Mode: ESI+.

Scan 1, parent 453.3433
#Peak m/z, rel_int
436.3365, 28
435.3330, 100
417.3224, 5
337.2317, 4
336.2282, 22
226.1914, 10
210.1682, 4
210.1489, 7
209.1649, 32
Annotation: Composition C24H45N4O4+; not identified further. Likely class: Lactams. Estimated probability 1.00. Retention time: 35.1 min.
Annotated peaks: m/z 435.3330 C24H43N4O3+; m/z 417.3224 C24H41N4O2+; m/z 336.2282 C18H30N3O3+; m/z 226.1914 C12H24N3O+; m/z 210.1489 C12H20NO2+; m/z 209.1649 C12H21N2O+

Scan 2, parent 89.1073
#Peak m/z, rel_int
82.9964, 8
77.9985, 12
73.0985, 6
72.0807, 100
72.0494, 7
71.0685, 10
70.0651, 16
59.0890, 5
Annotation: C4H13N2+; most likely C4H12N2 as [M+H]+. No structure assigned. Likely class: Organonitrogen compounds. Estimated probability 0.95. Retention time: 32.9 min.
Annotated peaks: m/z 72.0807 C4H10N+

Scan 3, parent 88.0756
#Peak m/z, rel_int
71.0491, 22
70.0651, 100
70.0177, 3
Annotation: C4H10NO+; most likely C4H9NO as [M+H]+. No structure assigned. Estimated probability 0.93. Retention time: 41.2 min.
Annotated peaks: m/z 71.0491 C4H7O+; m/z 70.0651 C4H8N+
Structure candidates for C4H9NO [M+H]+, most likely first: 3-iminobutan-2-ol, CC(=N)C(C)O (0.06); 4-iminobutan-2-ol, CC(O)CC=N (0.06); 4-iminobutan-1-ol, N=CCCCO (0.05); none of these (0.83)

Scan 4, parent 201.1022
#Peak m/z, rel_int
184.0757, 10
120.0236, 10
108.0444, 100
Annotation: Best structure, with high confidence: 4,4`-Oxydianiline, Nc1ccc(Oc2ccc(N)cc2)cc1 (C12H12N2O, [M+H]+). Estimated probability 0.95. Retention time: 36.3 min.
Annotated peaks: m/z 184.0757 C12H10NO+; m/z 108.0444 C6H6NO+
Structure candidates for C12H12N2O [M+H]+, most likely first: 4,4`-Oxydianiline, Nc1ccc(Oc2ccc(N)cc2)cc1 (0.95); none of these (0.05)

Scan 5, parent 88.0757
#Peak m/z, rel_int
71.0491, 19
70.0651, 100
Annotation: C4H10NO+; most likely C4H9NO as [M+H]+. No structure assigned. Estimated probability 0.93. Retention time: 38.1 min.
Annotated peaks: m/z 71.0491 C4H7O+; m/z 70.0651 C4H8N+
Structure candidates for C4H9NO [M+H]+, most likely first: 3-aminobut-3-en-2-ol, C=C(N)C(C)O (0.09); 3-amino-2-methylprop-2-en-1-ol, CC(=CN)CO (0.08); 2-methylazetidin-2-ol, CC1(O)CCN1 (0.06); 2-(1-Aziridinyl)ethanol, OCCN1CC1 (0.04); none of these (0.73)

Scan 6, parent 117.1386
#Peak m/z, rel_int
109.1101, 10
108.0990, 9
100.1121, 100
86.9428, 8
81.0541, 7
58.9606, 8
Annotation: C6H17N2+; most likely C6H16N2 as [M+H]+. No structure assigned. Likely class: Organonitrogen compounds. Estimated probability 0.99. Retention time: 42.3 min.
Annotated peaks: m/z 100.1121 C6H14N+
Structure candidates for C6H16N2 [M+H]+, most likely first: 1,6-Hexanediamine, NCCCCCCN (0.47); 2-propan-2-ylpropane-1,3-diamine, CC(C)C(CN)CN (0.07); N',N'-diethylethane-1,2-diamine, CCN(CC)CCN (0.05); none of these (0.41)

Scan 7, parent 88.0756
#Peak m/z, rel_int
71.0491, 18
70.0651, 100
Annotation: C4H10NO+; most likely C4H9NO as [M+H]+. No structure assigned. Estimated probability 0.93. Retention time: 40.2 min.
Annotated peaks: m/z 71.0491 C4H7O+; m/z 70.0651 C4H8N+
Structure candidates for C4H9NO [M+H]+, most likely first: 3-aminobut-3-en-2-ol, C=C(N)C(C)O (0.18); 2-methylazetidin-2-ol, CC1(O)CCN1 (0.17); 3-methylazetidin-2-ol, CC1CNC1O (0.07); 2-(1-Aziridinyl)ethanol, OCCN1CC1 (0.03); none of these (0.55)

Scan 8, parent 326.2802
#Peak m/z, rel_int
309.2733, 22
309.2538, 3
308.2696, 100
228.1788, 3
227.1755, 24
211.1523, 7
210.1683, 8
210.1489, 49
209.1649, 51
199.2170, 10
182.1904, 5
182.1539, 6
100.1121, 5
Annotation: Composition C18H36N3O2+; not identified further. Estimated probability 0.99. Retention time: 37.4 min.
Annotated peaks: m/z 308.2696 C18H34N3O+; m/z 227.1755 C12H23N2O2+; m/z 210.1489 C12H20NO2+; m/z 209.1649 C12H21N2O+; m/z 199.2170 C12H27N2+; m/z 182.1904 C12H24N+; m/z 182.1539 C11H20NO+; m/z 100.1121 C6H14N+
Structure candidates for C18H35N3O2 [M+H]+, most likely first: O=C1CCCCC(=O)NCCCCCCNCCCCCCN1 (in silico) (0.14); none of these (0.86)

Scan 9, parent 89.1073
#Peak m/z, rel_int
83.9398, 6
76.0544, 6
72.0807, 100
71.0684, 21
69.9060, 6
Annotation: C4H13N2+; most likely C4H12N2 as [M+H]+. No structure assigned. Likely class: Organonitrogen compounds. Estimated probability 0.98. Retention time: 36.9 min.
Annotated peaks: m/z 72.0807 C4H10N+
Structure candidates for C4H12N2 [M+H]+, most likely first: Putrescine, NCCCCN (0.32); 1,1-Dimethylethylenediamine, CN(C)CCN (0.07); 2-N'-methylpropane-2,2-diamine, CNC(C)(C)N (in silico) (0.03); none of these (0.58)

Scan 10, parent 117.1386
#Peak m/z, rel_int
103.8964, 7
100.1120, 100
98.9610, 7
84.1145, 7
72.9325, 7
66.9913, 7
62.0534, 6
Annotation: C6H17N2+; most likely C6H16N2 as [M+H]+. No structure assigned. Likely class: Organonitrogen compounds. Estimated probability 0.99. Retention time: 34.0 min.
Annotated peaks: m/z 100.1120 C6H14N+
Structure candidates for C6H16N2 [M+H]+, most likely first: 1,6-Hexanediamine, NCCCCCCN (0.47); 2-propan-2-ylpropane-1,3-diamine, CC(C)C(CN)CN (0.07); N',N'-diethylethane-1,2-diamine, CCN(CC)CCN (0.05); none of these (0.41)

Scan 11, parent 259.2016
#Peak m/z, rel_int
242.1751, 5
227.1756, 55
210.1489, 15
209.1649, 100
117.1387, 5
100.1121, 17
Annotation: C13H27N2O3+; most likely C13H26N2O3 as [M+H]+. No structure assigned. Likely class: Fatty Acyls. Estimated probability 0.95. Retention time: 42.8 min.
Annotated peaks: m/z 242.1751 C13H24NO3+; m/z 227.1756 C12H23N2O2+; m/z 210.1489 C12H20NO2+; m/z 209.1649 C12H21N2O+; m/z 117.1387 C6H17N2+; m/z 100.1121 C6H14N+
Structure candidates for C13H26N2O3 [M+H]+, most likely first: methyl 6-(6-aminohexylamino)-6-oxohexanoate, COC(=O)CCCCC(=O)NCCCCCCN (0.30); 7-(6-aminohexylamino)-7-oxoheptanoic acid, NCCCCCCNC(=O)CCCCCC(=O)O (0.09); none of these (0.61)

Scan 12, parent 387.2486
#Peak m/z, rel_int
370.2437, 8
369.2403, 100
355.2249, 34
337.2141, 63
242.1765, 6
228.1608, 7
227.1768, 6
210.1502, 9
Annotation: C19H35N2O6+; most likely C19H34N2O6 as [M+H]+. No structure assigned. Estimated probability 0.99. Retention time: 42.7 min.
Annotated peaks: m/z 369.2403 C19H33N2O5+; m/z 355.2249 C18H31N2O5+; m/z 337.2141 C18H29N2O4+; m/z 242.1765 C13H24NO3+; m/z 228.1608 C12H22NO3+; m/z 227.1768 C12H23N2O2+; m/z 210.1502 C12H20NO2+
Structure candidates for C19H34N2O6 [M+H]+, most likely first: COC(=O)CCCCC(=O)NCCCCCCNC(=O)CCCCC(=O)O (in silico) (0.14); none of these (0.86)

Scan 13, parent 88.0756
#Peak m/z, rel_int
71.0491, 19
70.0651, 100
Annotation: C4H10NO+; most likely C4H9NO as [M+H]+. No structure assigned. Estimated probability 0.93. Retention time: 42.3 min.
Annotated peaks: m/z 71.0491 C4H7O+; m/z 70.0651 C4H8N+
Structure candidates for C4H9NO [M+H]+, most likely first: 3-aminobut-3-en-2-ol, C=C(N)C(C)O (0.20); 2-methylazetidin-2-ol, CC1(O)CCN1 (0.13); 3-methylazetidin-2-ol, CC1CNC1O (0.07); 2-(1-Aziridinyl)ethanol, OCCN1CC1 (0.03); none of these (0.57)

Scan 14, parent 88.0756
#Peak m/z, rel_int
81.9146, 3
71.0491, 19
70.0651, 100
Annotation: C4H10NO+; most likely C4H9NO as [M+H]+. No structure assigned. Estimated probability 0.93. Retention time: 30.9 min.
Annotated peaks: m/z 71.0491 C4H7O+; m/z 70.0651 C4H8N+
Structure candidates for C4H9NO [M+H]+, most likely first: 3-aminobut-3-en-2-ol, C=C(N)C(C)O (0.09); 3-amino-2-methylprop-2-en-1-ol, CC(=CN)CO (0.08); 2-methylazetidin-2-ol, CC1(O)CCN1 (0.05); 2-(1-Aziridinyl)ethanol, OCCN1CC1 (0.03); none of these (0.75)

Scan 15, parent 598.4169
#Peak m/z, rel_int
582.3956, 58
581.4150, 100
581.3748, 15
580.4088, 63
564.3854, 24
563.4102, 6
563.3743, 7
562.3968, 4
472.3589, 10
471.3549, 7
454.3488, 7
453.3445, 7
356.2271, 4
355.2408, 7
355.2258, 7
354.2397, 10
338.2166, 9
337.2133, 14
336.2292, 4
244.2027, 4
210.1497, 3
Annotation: C30H56N5O7+; most likely C30H55N5O7 as [M+H]+. No structure assigned. Likely class: Fatty Acyls. Estimated probability 0.97. Retention time: 39.9 min.
Annotated peaks: m/z 582.3956 C30H54N4O7+•; m/z 581.4150 C30H55N5O6+•; m/z 580.4088 C30H54N5O6+; m/z 564.3854 C30H52N4O6+•; m/z 454.3488 C21H48N3O7+; m/z 354.2397 C18H32N3O4+; m/z 337.2133 C18H29N2O4+; m/z 244.2027 C12H26N3O2+

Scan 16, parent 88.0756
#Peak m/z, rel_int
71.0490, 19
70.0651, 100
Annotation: C4H10NO+; most likely C4H9NO as [M+H]+. No structure assigned. Estimated probability 0.93. Retention time: 34.0 min.
Annotated peaks: m/z 71.0490 C4H7O+; m/z 70.0651 C4H8N+
Structure candidates for C4H9NO [M+H]+, most likely first: 3-iminobutan-2-ol, CC(=N)C(C)O (0.06); 4-iminobutan-2-ol, CC(O)CC=N (0.06); 4-iminobutan-1-ol, N=CCCCO (0.05); none of these (0.83)

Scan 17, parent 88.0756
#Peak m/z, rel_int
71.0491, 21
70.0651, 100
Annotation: C4H10NO+; most likely C4H9NO as [M+H]+. No structure assigned. Estimated probability 0.93. Retention time: 39.1 min.
Annotated peaks: m/z 71.0491 C4H7O+; m/z 70.0651 C4H8N+
Structure candidates for C4H9NO [M+H]+, most likely first: 3-aminobut-3-en-2-ol, C=C(N)C(C)O (0.09); 2-methylazetidin-2-ol, CC1(O)CCN1 (0.05); 2-(aminomethyl)cyclopropan-1-ol, NCC1CC1O (0.05); 2-(1-Aziridinyl)ethanol, OCCN1CC1 (0.04); none of these (0.77)

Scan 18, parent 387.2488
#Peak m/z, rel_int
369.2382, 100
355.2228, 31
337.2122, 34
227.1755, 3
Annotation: C19H35N2O6+; most likely C19H34N2O6 as [M+H]+. No structure assigned. Estimated probability 0.99. Retention time: 41.7 min.
Annotated peaks: m/z 369.2382 C19H33N2O5+; m/z 355.2228 C18H31N2O5+; m/z 337.2122 C18H29N2O4+
Structure candidates for C19H34N2O6 [M+H]+, most likely first: COC(=O)CCCCC(=O)NCCCCCCNC(=O)CCCCC(=O)O (in silico) (0.14); none of these (0.86)

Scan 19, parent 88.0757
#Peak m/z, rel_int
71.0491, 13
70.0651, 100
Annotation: C4H10NO+; most likely C4H9NO as [M+H]+. No structure assigned. Estimated probability 0.93. Retention time: 28.9 min.
Annotated peaks: m/z 71.0491 C4H7O+; m/z 70.0651 C4H8N+
Structure candidates for C4H9NO [M+H]+, most likely first: 3-iminobutan-2-ol, CC(=N)C(C)O (0.06); 4-iminobutan-2-ol, CC(O)CC=N (0.06); 4-iminobutan-1-ol, N=CCCCO (0.05); none of these (0.83)

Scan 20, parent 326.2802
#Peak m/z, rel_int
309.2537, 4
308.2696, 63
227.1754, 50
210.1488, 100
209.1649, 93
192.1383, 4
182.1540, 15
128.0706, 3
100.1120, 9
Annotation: Composition C18H36N3O2+; not identified further. Estimated probability 0.99. Retention time: 43.1 min.
Annotated peaks: m/z 309.2537 C18H33N2O2+; m/z 308.2696 C18H34N3O+; m/z 227.1754 C12H23N2O2+; m/z 210.1488 C12H20NO2+; m/z 209.1649 C12H21N2O+; m/z 182.1540 C11H20NO+; m/z 100.1120 C6H14N+

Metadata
Source given for the study: environmental samples
Mass spectrometer: LTQ Orbitrap Velos Pro
Material: stream water
Setting: East Elk stream
Health: hydraulic fracturing unimpacted
Treatment: DBNPA biocide
Microcosm type: biotic
Time: day 21
Title: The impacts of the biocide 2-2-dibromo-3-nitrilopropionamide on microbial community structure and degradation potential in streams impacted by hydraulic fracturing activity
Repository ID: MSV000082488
